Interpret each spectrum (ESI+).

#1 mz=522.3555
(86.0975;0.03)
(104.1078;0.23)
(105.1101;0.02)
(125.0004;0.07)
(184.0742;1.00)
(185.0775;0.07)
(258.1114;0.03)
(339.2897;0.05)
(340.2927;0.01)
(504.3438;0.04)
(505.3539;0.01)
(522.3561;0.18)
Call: Lipid: LPC 18:1 (C26H52NO7P, [M+H]+). The chain is known only by its carbons and double bonds. It comes off at 433 s.
Annotated peaks: 522.3561 precursor; 504.3438 C26H51NO6P+ loss of H2O; 339.2897 C21H39O3+; 184.0742 C5H15NO4P+; 125.0004 C2H6O4P+; 104.1078 C5H14NO+

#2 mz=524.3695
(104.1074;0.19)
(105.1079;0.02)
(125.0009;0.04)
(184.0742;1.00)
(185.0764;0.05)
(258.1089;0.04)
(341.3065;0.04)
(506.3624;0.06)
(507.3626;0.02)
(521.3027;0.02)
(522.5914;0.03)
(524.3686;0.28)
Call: Level 3: LPC 18:0 | C26H54NO7P | [M+H]+. Branching and the place of the chain on the backbone are not determined. It comes off at 459 s.
Annotated peaks: 524.3686 precursor; 506.3624 C26H53NO6P+ loss of H2O; 184.0742 C5H15NO4P+; 125.0009 C2H6O4P+; 104.1074 C5H14NO+

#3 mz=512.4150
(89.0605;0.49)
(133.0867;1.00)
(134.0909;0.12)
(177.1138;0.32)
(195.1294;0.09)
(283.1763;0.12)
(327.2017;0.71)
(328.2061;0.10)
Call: Ion C26H58NO8+, likely [M+NH4]+ of C26H54O8; structure open. It comes off at 466 s.
Possible structures for C26H54O8 [M+NH4]+ (probability): Dodecylheptaglycol, CCCCCCCCCCCCOCCOCCOCCOCCOCCOCCOCCO (38%); CCCCCCCCCCC(C)OCCOCCOCCOCCOCCOCCOCCO (in silico) (4%); CCCCCCCC(CCCC)OCCOCCOCCOCCOCCOCCOCCO (4%); other (54%)
Annotated peaks: 327.2017 C14H31O8+; 283.1763 C12H27O7+; 177.1138 C8H17O4+; 133.0867 C6H13O3+; 89.0605 C4H9O2+

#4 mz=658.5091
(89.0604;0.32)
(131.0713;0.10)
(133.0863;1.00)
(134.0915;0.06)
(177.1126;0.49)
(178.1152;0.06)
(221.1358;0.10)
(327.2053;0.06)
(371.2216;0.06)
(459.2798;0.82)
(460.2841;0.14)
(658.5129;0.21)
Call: Ion C33H72NO11+, likely [M+NH4]+ of C33H68O11; structure open. Class: Organooxygen compounds. It comes off at 485 s.
Possible structures for C33H68O11 [M+NH4]+ (probability): CCCCCCCCCCCC(C)OCCOCCOCCOCCOCCOCCOCCOCCOCCOCCO (13%); C13-Alcohol-10-ethoxylate, CCCCCCCCCCCCCOCCOCCOCCOCCOCCOCCOCCOCCOCCOCCO (11%); other (76%)
Annotated peaks: 658.5129 precursor; 459.2798 C20H43O11+; 177.1126 C8H17O4+; 133.0863 C6H13O3+; 131.0713 C6H11O3+; 89.0604 C4H9O2+

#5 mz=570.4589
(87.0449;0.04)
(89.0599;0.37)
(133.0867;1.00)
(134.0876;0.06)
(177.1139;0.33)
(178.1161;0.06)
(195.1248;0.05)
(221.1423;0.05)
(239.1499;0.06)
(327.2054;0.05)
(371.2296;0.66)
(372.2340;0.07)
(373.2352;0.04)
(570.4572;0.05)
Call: Ion C29H64NO9+, likely [M+NH4]+ of C29H60O9; structure open. Class: Organooxygen compounds. It comes off at 487 s.
Possible structures for C29H60O9 [M+NH4]+ (probability): CCCCCCCCCCCC(C)OCCOCCOCCOCCOCCOCCOCCOCCO (26%); CCCCCCCCCCCCCOCCOCCOCCOCCOCCOCCOCCOCCO (14%); CCCCCCCCCCC(CC)OCCOCCOCCOCCOCCOCCOCCOCCO (in silico) (4%); CCCCCCC(CCCCCC)OCCOCCOCCOCCOCCOCCOCCOCCO (in silico) (3%); other (53%)
Annotated peaks: 570.4572 precursor; 371.2296 C16H35O9+; 327.2054 C14H31O8+; 239.1499 C10H23O6+; 195.1248 C8H19O5+; 177.1139 C8H17O4+; 133.0867 C6H13O3+; 89.0599 C4H9O2+

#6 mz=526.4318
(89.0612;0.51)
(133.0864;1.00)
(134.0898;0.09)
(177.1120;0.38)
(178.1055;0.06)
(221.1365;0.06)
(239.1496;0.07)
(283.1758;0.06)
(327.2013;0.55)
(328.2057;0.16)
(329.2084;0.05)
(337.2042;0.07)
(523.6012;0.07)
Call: Ion C27H60NO8+, likely [M+NH4]+ of C27H56O8; structure open. It comes off at 488 s.
Possible structures for C27H56O8 [M+NH4]+ (probability): CCCCCCCCCCCCCOCCOCCOCCOCCOCCOCCOCCO (19%); CCCCCCCCCCCC(C)OCCOCCOCCOCCOCCOCCOCCO (in silico) (10%); other (71%)
Annotated peaks: 327.2013 C14H31O8+; 283.1758 C12H27O7+; 239.1496 C10H23O6+

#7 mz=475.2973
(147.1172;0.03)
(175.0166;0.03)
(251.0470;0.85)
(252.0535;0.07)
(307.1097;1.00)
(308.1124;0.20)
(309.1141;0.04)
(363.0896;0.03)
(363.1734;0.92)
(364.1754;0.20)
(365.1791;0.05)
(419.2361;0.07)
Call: Ion C28H44O4P+, likely [M+H]+ of C28H43O4P; structure open. It comes off at 498 s.
Possible structures for C28H43O4P [M+H]+ (probability): bis(2,4-ditert-butylphenyl) hydrogen phosphate, CC(C)(C)c1ccc(OP(=O)(O)Oc2ccc(C(C)(C)C)cc2C(C)(C)C)c(C(C)(C)C)c1 (30%); bis(2,6-ditert-butylphenyl) hydrogen phosphate, CC(C)(C)c1cccc(C(C)(C)C)c1OP(=O)(O)Oc1c(C(C)(C)C)cccc1C(C)(C)C (7%); CC(C)(C)CC(C)(C)c1ccc(OP(=O)(O)Oc2ccc(C(C)(C)CC(C)(C)C)cc2)cc1 (4%); bis(3,5-ditert-butylphenyl) hydrogen phosphate, CC(C)(C)c1cc(OP(=O)(O)Oc2cc(C(C)(C)C)cc(C(C)(C)C)c2)cc(C(C)(C)C)c1 (3%); other (56%)
Annotated peaks: 419.2361 C24H36O4P+ loss of C4H8; 363.1734 C20H28O4P+; 307.1097 C16H20O4P+; 251.0470 C12H12O4P+

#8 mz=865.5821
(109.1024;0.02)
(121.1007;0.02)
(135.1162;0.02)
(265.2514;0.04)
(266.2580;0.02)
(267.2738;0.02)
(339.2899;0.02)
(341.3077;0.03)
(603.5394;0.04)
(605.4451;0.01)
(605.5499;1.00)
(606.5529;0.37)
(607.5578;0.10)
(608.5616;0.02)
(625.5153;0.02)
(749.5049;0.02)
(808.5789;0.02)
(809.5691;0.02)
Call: Ion C45H86O13P+, likely [M+H]+ of C45H85O13P; structure open. It comes off at 563 s.
Annotated peaks: 603.5394 C39H71O4+

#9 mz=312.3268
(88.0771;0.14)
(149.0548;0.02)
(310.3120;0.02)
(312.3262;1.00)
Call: Composition C20H42NO+; not identified further. It comes off at 565 s.
Annotated peaks: 312.3262 precursor; 88.0771 C4H10NO+

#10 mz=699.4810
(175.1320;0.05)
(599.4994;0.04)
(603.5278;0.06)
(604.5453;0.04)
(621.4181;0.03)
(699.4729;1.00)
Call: Unknown. It comes off at 571 s.

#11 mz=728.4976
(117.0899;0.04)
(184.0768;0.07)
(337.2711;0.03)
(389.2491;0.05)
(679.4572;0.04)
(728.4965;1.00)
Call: No confident match or formula. It comes off at 582 s.

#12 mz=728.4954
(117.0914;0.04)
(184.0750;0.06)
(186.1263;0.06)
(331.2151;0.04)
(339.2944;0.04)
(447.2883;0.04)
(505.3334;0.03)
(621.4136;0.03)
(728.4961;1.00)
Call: No annotation. It comes off at 583 s.

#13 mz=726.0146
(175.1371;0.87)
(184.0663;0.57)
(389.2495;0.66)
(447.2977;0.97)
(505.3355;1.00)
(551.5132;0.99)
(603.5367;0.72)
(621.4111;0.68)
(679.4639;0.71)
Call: Unassigned. It comes off at 584 s.

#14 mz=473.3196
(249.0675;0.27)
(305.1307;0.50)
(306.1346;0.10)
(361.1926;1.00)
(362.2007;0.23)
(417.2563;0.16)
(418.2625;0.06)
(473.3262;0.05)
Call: Ion C29H46O3P+, likely [M+H]+ of C29H45O3P; structure open. It comes off at 589 s.
Possible structures for C29H45O3P [M+H]+ (probability): CC(C)(C)c1ccc(OP(C)(=O)Oc2ccc(C(C)(C)C)cc2C(C)(C)C)c(C(C)(C)C)c1 (25%); bis(2,4-ditert-butylphenyl) methyl phosphite, COP(Oc1ccc(C(C)(C)C)cc1C(C)(C)C)Oc1ccc(C(C)(C)C)cc1C(C)(C)C (14%); Cc1cc(C(C)(C)C)c(OP(O)Oc2ccc(C(C)(C)C)cc2C(C)(C)C)c(C(C)(C)C)c1 (11%); other (50%)
Annotated peaks: 417.2563 C25H38O3P+ loss of C4H8; 361.1926 C21H30O3P+; 305.1307 C17H22O3P+; 249.0675 C13H14O3P+

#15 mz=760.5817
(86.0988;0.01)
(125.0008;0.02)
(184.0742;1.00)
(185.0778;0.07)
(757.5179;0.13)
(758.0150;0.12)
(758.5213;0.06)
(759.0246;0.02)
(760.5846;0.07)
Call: Lipid PC 34:1 (C42H82NO8P, [M+H]+); chains and positions are not fixed. It comes off at 593 s.
Annotated peaks: 760.5846 precursor; 184.0742 C5H15NO4P+

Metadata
Source given for the study: food metagenome
Instrument: maXis
Preparation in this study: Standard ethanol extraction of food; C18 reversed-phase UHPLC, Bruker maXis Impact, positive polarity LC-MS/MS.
Run details: extract: ethanol; method: C18 RP-UHPLC, maXis Impact, positive LC-MS/MS; material: Roll_wheat_or_cracked_wheat
Project: GFOP - Food - Plate13 complex
MassIVE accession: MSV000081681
